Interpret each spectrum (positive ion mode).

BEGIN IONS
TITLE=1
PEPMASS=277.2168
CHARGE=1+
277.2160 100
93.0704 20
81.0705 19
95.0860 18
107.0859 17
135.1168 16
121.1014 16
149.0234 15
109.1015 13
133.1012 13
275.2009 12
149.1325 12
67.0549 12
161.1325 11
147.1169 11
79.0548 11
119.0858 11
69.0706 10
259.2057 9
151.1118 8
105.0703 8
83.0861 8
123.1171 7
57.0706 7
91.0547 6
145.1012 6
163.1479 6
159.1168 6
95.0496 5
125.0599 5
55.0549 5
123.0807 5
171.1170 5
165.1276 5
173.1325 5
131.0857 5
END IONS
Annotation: Ion formula C18H29O2+; adduct and structure open. Observed at 632 s.
Annotated peaks: 55.0549 = C4H7+ | 57.0706 = C4H9+ | 67.0549 = C5H7+ | 69.0706 = C5H9+ | 79.0548 = C6H7+ | 81.0705 = C6H9+ | 83.0861 = C6H11+ | 91.0547 = C7H7+ | 93.0704 = C7H9+ | 95.0496 = C6H7O+ | 95.0860 = C7H11+ | 105.0703 = C8H9+ | 107.0859 = C8H11+ | 109.1015 = C8H13+ | 119.0858 = C9H11+ | 123.0807 = C8H11O+ | 123.1171 = C9H15+ | 125.0599 = C7H9O2+ | 131.0857 = C10H11+ | 133.1012 = C10H13+ | 135.1168 = C10H15+ | 145.1012 = C11H13+ | 147.1169 = C11H15+ | 149.1325 = C11H17+ | 151.1118 = C10H15O+ | 159.1168 = C12H15+ | 161.1325 = C12H17+ | 163.1479 = C12H19+ | 165.1276 = C11H17O+ | 173.1325 = C13H17+ | 259.2057 = C18H27O+ | 277.2160 = C18H29O2+ precursor

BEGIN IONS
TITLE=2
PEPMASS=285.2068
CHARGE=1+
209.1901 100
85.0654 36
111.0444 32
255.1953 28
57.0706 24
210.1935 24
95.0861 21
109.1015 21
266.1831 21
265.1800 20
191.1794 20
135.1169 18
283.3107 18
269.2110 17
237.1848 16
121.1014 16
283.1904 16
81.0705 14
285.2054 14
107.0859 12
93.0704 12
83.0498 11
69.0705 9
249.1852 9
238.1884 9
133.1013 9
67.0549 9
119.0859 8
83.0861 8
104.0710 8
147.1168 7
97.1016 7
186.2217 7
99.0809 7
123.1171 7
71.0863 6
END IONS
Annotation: C16H29O4+; most likely C16H28O4 as [M+H]+. No structure assigned. Observed at 631 s.
Annotated peaks: 57.0706 = C4H9+ | 67.0549 = C5H7+ | 69.0705 = C5H9+ | 71.0863 = C5H11+ | 81.0705 = C6H9+ | 83.0498 = C5H7O+ | 83.0861 = C6H11+ | 85.0654 = C5H9O+ | 93.0704 = C7H9+ | 95.0861 = C7H11+ | 97.1016 = C7H13+ | 99.0809 = C6H11O+ | 107.0859 = C8H11+ | 109.1015 = C8H13+ | 111.0444 = C6H7O2+ | 119.0859 = C9H11+ | 123.1171 = C9H15+ | 133.1013 = C10H13+ | 135.1169 = C10H15+ | 147.1168 = C11H15+ | 191.1794 = C14H23+ | 209.1901 = C14H25O+ | 237.1848 = C15H25O2+ | 249.1852 = C16H25O2+ | 255.1953 = C15H27O3+ | 285.2054 = C16H29O4+ precursor

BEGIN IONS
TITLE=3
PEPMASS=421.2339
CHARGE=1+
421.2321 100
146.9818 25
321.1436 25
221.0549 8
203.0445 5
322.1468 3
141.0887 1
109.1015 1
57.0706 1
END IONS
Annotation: C18H39NaO7P+; most likely C18H39O7P as [M+Na]+. No structure assigned. Class: Organic phosphoric acids and derivatives. Observed at 630 s.
Annotated peaks: 141.0887 = C6H14NaO2+ | 146.9818 = C2H5NaO4P+ | 203.0445 = C6H13NaO4P+ | 221.0549 = C6H15NaO5P+ | 321.1436 = C12H27NaO6P+ | 421.2321 = C18H39NaO7P+ precursor
Ranked candidates for C18H39O7P [M+Na]+: Tri(butoxyethyl)phosphate, CCCCOCCOP(=O)(OCCOCCCC)OCCOCCCC: 0.17 | none of these: 0.83

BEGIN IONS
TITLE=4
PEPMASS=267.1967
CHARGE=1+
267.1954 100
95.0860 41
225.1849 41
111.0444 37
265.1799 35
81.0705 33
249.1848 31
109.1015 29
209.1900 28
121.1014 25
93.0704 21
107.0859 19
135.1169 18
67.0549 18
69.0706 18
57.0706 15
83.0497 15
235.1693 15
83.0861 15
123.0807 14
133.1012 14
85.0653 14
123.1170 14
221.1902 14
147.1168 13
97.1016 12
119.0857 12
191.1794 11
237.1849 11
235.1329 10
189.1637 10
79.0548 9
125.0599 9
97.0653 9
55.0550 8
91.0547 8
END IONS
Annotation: Ion formula C16H27O3+; adduct and structure open. Observed at 630 s.
Annotated peaks: 55.0550 = C4H7+ | 57.0706 = C4H9+ | 67.0549 = C5H7+ | 69.0706 = C5H9+ | 79.0548 = C6H7+ | 81.0705 = C6H9+ | 83.0497 = C5H7O+ | 83.0861 = C6H11+ | 85.0653 = C5H9O+ | 91.0547 = C7H7+ | 93.0704 = C7H9+ | 95.0860 = C7H11+ | 97.0653 = C6H9O+ | 97.1016 = C7H13+ | 107.0859 = C8H11+ | 109.1015 = C8H13+ | 111.0444 = C6H7O2+ | 119.0857 = C9H11+ | 123.0807 = C8H11O+ | 123.1170 = C9H15+ | 125.0599 = C7H9O2+ | 133.1012 = C10H13+ | 135.1169 = C10H15+ | 147.1168 = C11H15+ | 189.1637 = C14H21+ | 191.1794 = C14H23+ | 209.1900 = C14H25O+ | 221.1902 = C15H25O+ | 225.1849 = C14H25O2+ | 235.1693 = C15H23O2+ | 237.1849 = C15H25O2+ | 249.1848 = C16H25O2+ | 267.1954 = C16H27O3+ precursor

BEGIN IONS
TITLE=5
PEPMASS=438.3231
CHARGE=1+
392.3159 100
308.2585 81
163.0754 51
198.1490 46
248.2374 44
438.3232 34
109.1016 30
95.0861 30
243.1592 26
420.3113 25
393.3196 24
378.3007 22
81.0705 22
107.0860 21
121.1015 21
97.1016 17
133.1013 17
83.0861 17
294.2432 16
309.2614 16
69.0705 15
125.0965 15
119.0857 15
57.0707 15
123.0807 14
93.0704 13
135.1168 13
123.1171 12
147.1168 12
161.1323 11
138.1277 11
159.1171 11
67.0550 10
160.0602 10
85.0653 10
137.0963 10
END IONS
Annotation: C25H44NO5+; most likely C25H43NO5 as [M+H]+. No structure assigned. Observed at 641 s.
Annotated peaks: 57.0707 = C4H9+ | 67.0550 = C5H7+ | 69.0705 = C5H9+ | 81.0705 = C6H9+ | 83.0861 = C6H11+ | 85.0653 = C5H9O+ | 93.0704 = C7H9+ | 95.0861 = C7H11+ | 97.1016 = C7H13+ | 107.0860 = C8H11+ | 109.1016 = C8H13+ | 119.0857 = C9H11+ | 123.0807 = C8H11O+ | 123.1171 = C9H15+ | 125.0965 = C8H13O+ | 133.1013 = C10H13+ | 135.1168 = C10H15+ | 137.0963 = C9H13O+ | 138.1277 = C9H16N+ | 147.1168 = C11H15+ | 159.1171 = C12H15+ | 160.0602 = C6H10NO4+ | 161.1323 = C12H17+ | 163.0754 = C10H11O2+ | 198.1490 = C11H20NO2+ | 243.1592 = C13H23O4+ | 248.2374 = C17H30N+ | 294.2432 = C18H32NO2+ | 308.2585 = C19H34NO2+ | 378.3007 = C23H40NO3+ | 392.3159 = C24H42NO3+ | 420.3113 = C25H42NO4+ | 438.3232 = C25H44NO5+ precursor

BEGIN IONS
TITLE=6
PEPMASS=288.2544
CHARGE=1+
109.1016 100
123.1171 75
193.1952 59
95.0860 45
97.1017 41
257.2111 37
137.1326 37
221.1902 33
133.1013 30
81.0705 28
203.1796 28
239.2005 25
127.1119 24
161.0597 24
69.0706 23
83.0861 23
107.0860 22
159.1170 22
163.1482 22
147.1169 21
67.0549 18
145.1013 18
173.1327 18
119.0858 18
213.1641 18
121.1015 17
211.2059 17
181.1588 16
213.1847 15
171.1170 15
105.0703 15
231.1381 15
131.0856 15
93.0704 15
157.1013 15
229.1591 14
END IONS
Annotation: C16H34NO3+; most likely C16H30O3 as [M+NH4]+. No structure assigned. Observed at 634 s.
Annotated peaks: 67.0549 = C5H7+ | 69.0706 = C5H9+ | 81.0705 = C6H9+ | 83.0861 = C6H11+ | 93.0704 = C7H9+ | 95.0860 = C7H11+ | 97.1017 = C7H13+ | 105.0703 = C8H9+ | 107.0860 = C8H11+ | 109.1016 = C8H13+ | 119.0858 = C9H11+ | 123.1171 = C9H15+ | 127.1119 = C8H15O+ | 131.0856 = C10H11+ | 133.1013 = C10H13+ | 137.1326 = C10H17+ | 145.1013 = C11H13+ | 147.1169 = C11H15+ | 193.1952 = C14H25+ | 203.1796 = C15H23+ | 211.2059 = C14H27O+ | 213.1847 = C13H25O2+ | 221.1902 = C15H25O+ | 239.2005 = C15H27O2+ | 257.2111 = C15H29O3+

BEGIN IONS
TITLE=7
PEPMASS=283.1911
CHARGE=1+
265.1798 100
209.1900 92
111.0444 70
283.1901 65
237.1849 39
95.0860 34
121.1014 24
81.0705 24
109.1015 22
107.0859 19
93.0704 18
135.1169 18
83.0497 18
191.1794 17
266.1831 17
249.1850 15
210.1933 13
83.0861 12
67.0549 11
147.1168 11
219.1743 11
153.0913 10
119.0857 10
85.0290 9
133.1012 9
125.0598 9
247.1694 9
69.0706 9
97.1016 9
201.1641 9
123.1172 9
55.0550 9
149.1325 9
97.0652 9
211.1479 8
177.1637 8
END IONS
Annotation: Ion formula C16H27O4+; adduct and structure open. Observed at 631 s.
Annotated peaks: 55.0550 = C4H7+ | 67.0549 = C5H7+ | 69.0706 = C5H9+ | 81.0705 = C6H9+ | 83.0497 = C5H7O+ | 83.0861 = C6H11+ | 85.0290 = C4H5O2+ | 93.0704 = C7H9+ | 95.0860 = C7H11+ | 97.0652 = C6H9O+ | 97.1016 = C7H13+ | 107.0859 = C8H11+ | 109.1015 = C8H13+ | 111.0444 = C6H7O2+ | 119.0857 = C9H11+ | 123.1172 = C9H15+ | 125.0598 = C7H9O2+ | 133.1012 = C10H13+ | 135.1169 = C10H15+ | 147.1168 = C11H15+ | 149.1325 = C11H17+ | 153.0913 = C9H13O2+ | 177.1637 = C13H21+ | 191.1794 = C14H23+ | 201.1641 = C15H21+ | 209.1900 = C14H25O+ | 211.1479 = C16H19+ | 219.1743 = C15H23O+ | 237.1849 = C15H25O2+ | 247.1694 = C16H23O2+ | 265.1798 = C16H25O3+ | 283.1901 = C16H27O4+ precursor

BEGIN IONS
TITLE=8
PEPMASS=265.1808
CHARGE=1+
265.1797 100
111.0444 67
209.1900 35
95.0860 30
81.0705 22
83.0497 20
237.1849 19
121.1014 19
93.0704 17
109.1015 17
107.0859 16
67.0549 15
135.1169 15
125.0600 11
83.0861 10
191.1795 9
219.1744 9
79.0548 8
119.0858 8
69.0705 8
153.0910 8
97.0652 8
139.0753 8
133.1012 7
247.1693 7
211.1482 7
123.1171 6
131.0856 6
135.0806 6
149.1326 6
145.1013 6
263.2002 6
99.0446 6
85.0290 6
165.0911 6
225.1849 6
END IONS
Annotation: Ion formula C16H25O3+; adduct and structure open. May be an in-source fragment of scan 2. Observed at 631 s.
Annotated peaks: 67.0549 = C5H7+ | 69.0705 = C5H9+ | 79.0548 = C6H7+ | 81.0705 = C6H9+ | 83.0497 = C5H7O+ | 83.0861 = C6H11+ | 85.0290 = C4H5O2+ | 93.0704 = C7H9+ | 95.0860 = C7H11+ | 97.0652 = C6H9O+ | 99.0446 = C5H7O2+ | 107.0859 = C8H11+ | 109.1015 = C8H13+ | 111.0444 = C6H7O2+ | 119.0858 = C9H11+ | 123.1171 = C9H15+ | 125.0600 = C7H9O2+ | 131.0856 = C10H11+ | 133.1012 = C10H13+ | 135.0806 = C9H11O+ | 135.1169 = C10H15+ | 139.0753 = C8H11O2+ | 145.1013 = C11H13+ | 149.1326 = C11H17+ | 153.0910 = C9H13O2+ | 165.0911 = C10H13O2+ | 191.1795 = C14H23+ | 209.1900 = C14H25O+ | 211.1482 = C16H19+ | 219.1744 = C15H23O+ | 237.1849 = C15H25O2+ | 247.1693 = C16H23O2+ | 265.1797 = C16H25O3+ precursor

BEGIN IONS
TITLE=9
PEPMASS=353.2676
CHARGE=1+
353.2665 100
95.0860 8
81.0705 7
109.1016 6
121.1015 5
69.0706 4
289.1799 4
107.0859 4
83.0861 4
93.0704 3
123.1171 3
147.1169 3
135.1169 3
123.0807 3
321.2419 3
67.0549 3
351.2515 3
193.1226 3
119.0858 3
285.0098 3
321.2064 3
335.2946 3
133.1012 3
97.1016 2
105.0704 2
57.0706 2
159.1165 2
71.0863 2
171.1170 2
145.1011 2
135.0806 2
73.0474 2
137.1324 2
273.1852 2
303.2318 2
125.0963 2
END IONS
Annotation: [M+H]+ of C21H36O4. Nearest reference: MG 18:3; the fit is partial. Belongs to monoacylglycerol. Observed at 639 s.
Annotated peaks: 57.0706 = C4H9+ | 67.0549 = C5H7+ | 69.0706 = C5H9+ | 81.0705 = C6H9+ | 83.0861 = C6H11+ | 93.0704 = C7H9+ | 95.0860 = C7H11+ | 97.1016 = C7H13+ | 105.0704 = C8H9+ | 107.0859 = C8H11+ | 109.1016 = C8H13+ | 119.0858 = C9H11+ | 123.1171 = C9H15+ | 133.1012 = C10H13+ | 135.1169 = C10H15+ | 137.1324 = C10H17+ | 145.1011 = C11H13+ | 147.1169 = C11H15+ | 159.1165 = C12H15+ | 353.2665 = C21H37O4+ precursor

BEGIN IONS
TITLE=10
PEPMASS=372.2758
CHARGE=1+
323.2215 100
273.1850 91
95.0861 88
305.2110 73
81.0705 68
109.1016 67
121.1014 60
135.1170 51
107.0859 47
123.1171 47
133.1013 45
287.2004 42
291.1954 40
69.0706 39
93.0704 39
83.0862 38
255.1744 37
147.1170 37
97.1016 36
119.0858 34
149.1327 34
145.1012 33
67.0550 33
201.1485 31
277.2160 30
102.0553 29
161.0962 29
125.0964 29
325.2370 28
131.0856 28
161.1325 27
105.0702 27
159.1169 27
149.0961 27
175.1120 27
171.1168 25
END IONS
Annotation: Ion formula C20H38NO5+; adduct and structure open. Observed at 637 s.
Annotated peaks: 67.0550 = C5H7+ | 69.0706 = C5H9+ | 81.0705 = C6H9+ | 83.0862 = C6H11+ | 93.0704 = C7H9+ | 95.0861 = C7H11+ | 97.1016 = C7H13+ | 105.0702 = C8H9+ | 107.0859 = C8H11+ | 109.1016 = C8H13+ | 119.0858 = C9H11+ | 123.1171 = C9H15+ | 125.0964 = C8H13O+ | 131.0856 = C10H11+ | 133.1013 = C10H13+ | 135.1170 = C10H15+ | 145.1012 = C11H13+ | 147.1170 = C11H15+ | 149.0961 = C10H13O+ | 149.1327 = C11H17+ | 159.1169 = C12H15+ | 161.0962 = C11H13O+ | 161.1325 = C12H17+ | 171.1168 = C13H15+ | 175.1120 = C12H15O+ | 201.1485 = C11H21O3+ | 255.1744 = C18H23O+ | 273.1850 = C18H25O2+ | 277.2160 = C18H29O2+ | 287.2004 = C19H27O2+ | 291.1954 = C18H27O3+ | 305.2110 = C19H29O3+ | 323.2215 = C19H31O4+ | 325.2370 = C19H33O4+

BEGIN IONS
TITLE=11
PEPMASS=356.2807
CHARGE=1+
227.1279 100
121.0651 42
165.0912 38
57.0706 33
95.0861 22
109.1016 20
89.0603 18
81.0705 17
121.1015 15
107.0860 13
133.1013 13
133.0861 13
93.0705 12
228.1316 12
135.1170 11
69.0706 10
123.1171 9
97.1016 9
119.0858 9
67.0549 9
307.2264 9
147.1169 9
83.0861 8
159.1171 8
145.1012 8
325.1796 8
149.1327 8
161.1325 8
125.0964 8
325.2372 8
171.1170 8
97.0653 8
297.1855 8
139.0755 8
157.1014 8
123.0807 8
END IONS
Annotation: C20H38NO4+; most likely C20H34O4 as [M+NH4]+. No structure assigned. Observed at 632 s.
Annotated peaks: 57.0706 = C4H9+ | 67.0549 = C5H7+ | 69.0706 = C5H9+ | 81.0705 = C6H9+ | 83.0861 = C6H11+ | 93.0705 = C7H9+ | 95.0861 = C7H11+ | 97.0653 = C6H9O+ | 97.1016 = C7H13+ | 107.0860 = C8H11+ | 109.1016 = C8H13+ | 119.0858 = C9H11+ | 121.0651 = C8H9O+ | 123.0807 = C8H11O+ | 123.1171 = C9H15+ | 125.0964 = C8H13O+ | 133.1013 = C10H13+ | 135.1170 = C10H15+ | 139.0755 = C8H11O2+ | 145.1012 = C11H13+ | 147.1169 = C11H15+ | 149.1327 = C11H17+ | 157.1014 = C12H13+ | 159.1171 = C12H15+ | 161.1325 = C12H17+ | 165.0912 = C10H13O2+ | 171.1170 = C13H15+ | 227.1279 = C12H19O4+ | 307.2264 = C19H31O3+ | 325.2372 = C19H33O4+
Ranked candidates for C20H34O4 [M+NH4]+: CC(C)(C)CC(C)(C)c1ccc(OCCOCCOCCO)cc1: 0.44 | 2-[2-[2-(2,6-ditert-butylphenoxy)ethoxy]ethoxy]ethanol, CC(C)(C)c1cccc(C(C)(C)C)c1OCCOCCOCCO: 0.06 | none of these: 0.50

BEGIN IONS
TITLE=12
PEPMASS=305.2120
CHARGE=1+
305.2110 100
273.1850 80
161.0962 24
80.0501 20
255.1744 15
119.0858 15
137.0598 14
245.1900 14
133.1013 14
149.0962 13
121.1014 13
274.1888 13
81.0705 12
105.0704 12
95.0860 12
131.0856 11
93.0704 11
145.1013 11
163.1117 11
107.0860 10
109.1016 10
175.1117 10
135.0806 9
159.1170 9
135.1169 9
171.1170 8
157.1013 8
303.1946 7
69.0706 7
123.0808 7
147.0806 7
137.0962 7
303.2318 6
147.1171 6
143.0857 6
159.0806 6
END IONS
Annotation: Ion formula C19H29O3+; adduct and structure open. Observed at 632 s.
Annotated peaks: 69.0706 = C5H9+ | 81.0705 = C6H9+ | 93.0704 = C7H9+ | 95.0860 = C7H11+ | 105.0704 = C8H9+ | 107.0860 = C8H11+ | 109.1016 = C8H13+ | 119.0858 = C9H11+ | 123.0808 = C8H11O+ | 131.0856 = C10H11+ | 133.1013 = C10H13+ | 135.0806 = C9H11O+ | 135.1169 = C10H15+ | 137.0598 = C8H9O2+ | 137.0962 = C9H13O+ | 143.0857 = C11H11+ | 145.1013 = C11H13+ | 147.0806 = C10H11O+ | 147.1171 = C11H15+ | 149.0962 = C10H13O+ | 157.1013 = C12H13+ | 159.0806 = C11H11O+ | 159.1170 = C12H15+ | 161.0962 = C11H13O+ | 163.1117 = C11H15O+ | 171.1170 = C13H15+ | 175.1117 = C12H15O+ | 245.1900 = C17H25O+ | 255.1744 = C18H23O+ | 273.1850 = C18H25O2+ | 305.2110 = C19H29O3+ precursor

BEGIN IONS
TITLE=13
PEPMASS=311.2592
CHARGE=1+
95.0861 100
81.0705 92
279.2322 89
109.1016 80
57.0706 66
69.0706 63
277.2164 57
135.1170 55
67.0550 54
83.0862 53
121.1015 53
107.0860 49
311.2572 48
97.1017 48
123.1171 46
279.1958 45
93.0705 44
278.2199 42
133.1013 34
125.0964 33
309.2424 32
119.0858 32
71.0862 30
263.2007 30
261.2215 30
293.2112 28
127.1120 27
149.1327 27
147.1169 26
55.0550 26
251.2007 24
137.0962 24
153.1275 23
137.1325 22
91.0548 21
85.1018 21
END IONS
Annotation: Ion formula C19H35O3+; adduct and structure open. Observed at 642 s.
Annotated peaks: 55.0550 = C4H7+ | 57.0706 = C4H9+ | 67.0550 = C5H7+ | 69.0706 = C5H9+ | 71.0862 = C5H11+ | 81.0705 = C6H9+ | 83.0862 = C6H11+ | 85.1018 = C6H13+ | 91.0548 = C7H7+ | 93.0705 = C7H9+ | 95.0861 = C7H11+ | 97.1017 = C7H13+ | 107.0860 = C8H11+ | 109.1016 = C8H13+ | 119.0858 = C9H11+ | 123.1171 = C9H15+ | 125.0964 = C8H13O+ | 127.1120 = C8H15O+ | 133.1013 = C10H13+ | 135.1170 = C10H15+ | 137.0962 = C9H13O+ | 137.1325 = C10H17+ | 147.1169 = C11H15+ | 149.1327 = C11H17+ | 153.1275 = C10H17O+ | 251.2007 = C16H27O2+ | 261.2215 = C18H29O+ | 263.2007 = C17H27O2+ | 277.2164 = C18H29O2+ | 279.2322 = C18H31O2+ | 311.2572 = C19H35O3+ precursor

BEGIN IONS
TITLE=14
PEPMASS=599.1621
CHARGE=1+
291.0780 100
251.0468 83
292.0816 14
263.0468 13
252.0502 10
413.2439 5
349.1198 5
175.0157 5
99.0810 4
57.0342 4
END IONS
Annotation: C30H33O9P2+; most likely C30H32O9P2 as [M+H]+. No structure assigned. Class: Organic phosphoric acids and derivatives. Observed at 634 s.
Annotated peaks: 175.0157 = C6H8O4P+ | 251.0468 = C12H12O4P+ | 263.0468 = C13H12O4P+
Ranked candidates for C30H32O9P2 [M+H]+: CC(COP(=O)(Oc1ccccc1)Oc1ccccc1)OC(C)COP(=O)(Oc1ccccc1)Oc1ccccc1: 0.11 | O=P(OCCCOCCCOP(=O)(Oc1ccccc1)Oc1ccccc1)(Oc1ccccc1)Oc1ccccc1 (in silico): 0.06 | CC(COCC(C)OP(=O)(Oc1ccccc1)Oc1ccccc1)OP(=O)(Oc1ccccc1)Oc1ccccc1 (in silico): 0.04 | none of these: 0.79

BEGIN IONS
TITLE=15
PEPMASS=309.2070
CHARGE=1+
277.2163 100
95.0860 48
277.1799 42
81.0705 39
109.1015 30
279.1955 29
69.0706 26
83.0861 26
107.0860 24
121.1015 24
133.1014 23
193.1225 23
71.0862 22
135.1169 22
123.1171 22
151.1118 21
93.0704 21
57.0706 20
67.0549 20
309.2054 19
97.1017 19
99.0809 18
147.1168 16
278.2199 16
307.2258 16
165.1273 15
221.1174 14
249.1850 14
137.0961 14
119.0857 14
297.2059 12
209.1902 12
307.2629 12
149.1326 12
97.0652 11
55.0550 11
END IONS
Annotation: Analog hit: FA 18:3;O | [M+H]+ | delta +13.9793 | +O -H2. (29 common, 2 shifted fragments) Ion C18H29O4+, neutral C18H28O4. The scaffold is a hypothesis. Observed at 641 s.
Annotated peaks: 55.0550 = C4H7+ | 57.0706 = C4H9+ | 67.0549 = C5H7+ | 69.0706 = C5H9+ | 71.0862 = C5H11+ | 81.0705 = C6H9+ | 83.0861 = C6H11+ | 93.0704 = C7H9+ | 95.0860 = C7H11+ | 97.0652 = C6H9O+ | 97.1017 = C7H13+ | 99.0809 = C6H11O+ | 107.0860 = C8H11+ | 109.1015 = C8H13+ | 119.0857 = C9H11+ | 123.1171 = C9H15+ | 133.1014 = C10H13+ | 135.1169 = C10H15+ | 137.0961 = C9H13O+ | 147.1168 = C11H15+ | 149.1326 = C11H17+ | 151.1118 = C10H15O+ | 165.1273 = C11H17O+ | 193.1225 = C12H17O2+ | 309.2054 = C18H29O4+ precursor

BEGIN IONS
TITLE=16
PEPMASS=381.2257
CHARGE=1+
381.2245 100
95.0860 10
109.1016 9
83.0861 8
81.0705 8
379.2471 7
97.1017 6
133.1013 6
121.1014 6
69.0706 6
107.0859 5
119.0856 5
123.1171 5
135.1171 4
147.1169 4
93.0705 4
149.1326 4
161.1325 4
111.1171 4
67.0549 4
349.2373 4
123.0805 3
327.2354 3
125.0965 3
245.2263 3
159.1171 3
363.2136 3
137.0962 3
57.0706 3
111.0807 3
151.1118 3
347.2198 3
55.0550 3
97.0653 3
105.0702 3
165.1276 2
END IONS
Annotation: Ion formula C19H34NaO6+; adduct and structure open. This ion alone may not settle the call. Observed at 635 s.
Annotated peaks: 55.0550 = C4H7+ | 57.0706 = C4H9+ | 67.0549 = C5H7+ | 69.0706 = C5H9+ | 81.0705 = C6H9+ | 83.0861 = C6H11+ | 93.0705 = C7H9+ | 95.0860 = C7H11+ | 97.0653 = C6H9O+ | 97.1017 = C7H13+ | 105.0702 = C8H9+ | 107.0859 = C8H11+ | 109.1016 = C8H13+ | 111.0807 = C7H11O+ | 111.1171 = C8H15+ | 119.0856 = C9H11+ | 123.0805 = C8H11O+ | 123.1171 = C9H15+ | 125.0965 = C8H13O+ | 133.1013 = C10H13+ | 135.1171 = C10H15+ | 137.0962 = C9H13O+ | 147.1169 = C11H15+ | 149.1326 = C11H17+ | 151.1118 = C10H15O+ | 159.1171 = C12H15+ | 161.1325 = C12H17+ | 165.1276 = C11H17O+ | 245.2263 = C18H29+ | 363.2136 = C19H32NaO5+ | 381.2245 = C19H34NaO6+ precursor

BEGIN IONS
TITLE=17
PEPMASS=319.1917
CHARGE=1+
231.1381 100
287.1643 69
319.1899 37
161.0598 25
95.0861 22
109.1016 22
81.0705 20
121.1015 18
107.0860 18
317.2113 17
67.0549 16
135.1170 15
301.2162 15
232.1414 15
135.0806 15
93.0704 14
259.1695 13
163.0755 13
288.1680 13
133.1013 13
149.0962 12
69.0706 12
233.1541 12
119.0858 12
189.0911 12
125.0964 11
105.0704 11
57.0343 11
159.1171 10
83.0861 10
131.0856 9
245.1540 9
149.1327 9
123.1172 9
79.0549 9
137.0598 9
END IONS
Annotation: Ion formula C19H27O4+; adduct and structure open. Observed at 634 s.
Annotated peaks: 57.0343 = C3H5O+ | 67.0549 = C5H7+ | 69.0706 = C5H9+ | 79.0549 = C6H7+ | 81.0705 = C6H9+ | 83.0861 = C6H11+ | 93.0704 = C7H9+ | 95.0861 = C7H11+ | 105.0704 = C8H9+ | 107.0860 = C8H11+ | 109.1016 = C8H13+ | 119.0858 = C9H11+ | 123.1172 = C9H15+ | 125.0964 = C8H13O+ | 131.0856 = C10H11+ | 133.1013 = C10H13+ | 135.0806 = C9H11O+ | 135.1170 = C10H15+ | 137.0598 = C8H9O2+ | 149.0962 = C10H13O+ | 149.1327 = C11H17+ | 159.1171 = C12H15+ | 161.0598 = C10H9O2+ | 163.0755 = C10H11O2+ | 189.0911 = C12H13O2+ | 231.1381 = C15H19O2+ | 233.1541 = C15H21O2+ | 245.1540 = C16H21O2+ | 259.1695 = C17H23O2+ | 287.1643 = C18H23O3+ | 319.1899 = C19H27O4+ precursor

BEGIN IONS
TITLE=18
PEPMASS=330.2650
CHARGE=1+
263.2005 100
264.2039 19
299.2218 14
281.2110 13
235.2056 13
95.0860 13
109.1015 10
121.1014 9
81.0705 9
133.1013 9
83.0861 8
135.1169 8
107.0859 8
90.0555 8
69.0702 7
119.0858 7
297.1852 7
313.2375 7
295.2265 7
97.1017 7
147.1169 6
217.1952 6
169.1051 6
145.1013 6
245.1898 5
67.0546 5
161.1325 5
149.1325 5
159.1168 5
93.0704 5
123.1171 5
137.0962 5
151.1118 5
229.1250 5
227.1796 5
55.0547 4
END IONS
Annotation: Ion formula C18H36NO4+; adduct and structure open. Observed at 636 s.
Annotated peaks: 55.0547 = C4H7+ | 67.0546 = C5H7+ | 69.0702 = C5H9+ | 81.0705 = C6H9+ | 83.0861 = C6H11+ | 93.0704 = C7H9+ | 95.0860 = C7H11+ | 97.1017 = C7H13+ | 107.0859 = C8H11+ | 109.1015 = C8H13+ | 119.0858 = C9H11+ | 123.1171 = C9H15+ | 133.1013 = C10H13+ | 135.1169 = C10H15+ | 137.0962 = C9H13O+ | 145.1013 = C11H13+ | 147.1169 = C11H15+ | 149.1325 = C11H17+ | 151.1118 = C10H15O+ | 159.1168 = C12H15+ | 161.1325 = C12H17+ | 217.1952 = C16H25+ | 227.1796 = C17H23+ | 235.2056 = C16H27O+ | 245.1898 = C17H25O+ | 263.2005 = C17H27O2+ | 281.2110 = C17H29O3+ | 295.2265 = C18H31O3+ | 299.2218 = C17H31O4+ | 313.2375 = C18H33O4+

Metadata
Listed for the study as a whole: Synechococcus, environmental samples
Instrument: Q Exactive HF-X
Preparation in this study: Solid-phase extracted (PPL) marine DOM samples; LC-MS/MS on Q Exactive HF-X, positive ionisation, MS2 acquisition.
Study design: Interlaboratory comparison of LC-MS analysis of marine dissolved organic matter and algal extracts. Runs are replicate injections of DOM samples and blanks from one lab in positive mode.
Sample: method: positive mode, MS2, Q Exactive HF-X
Project: DOM Interlab-LCMS 2021 - lab 18
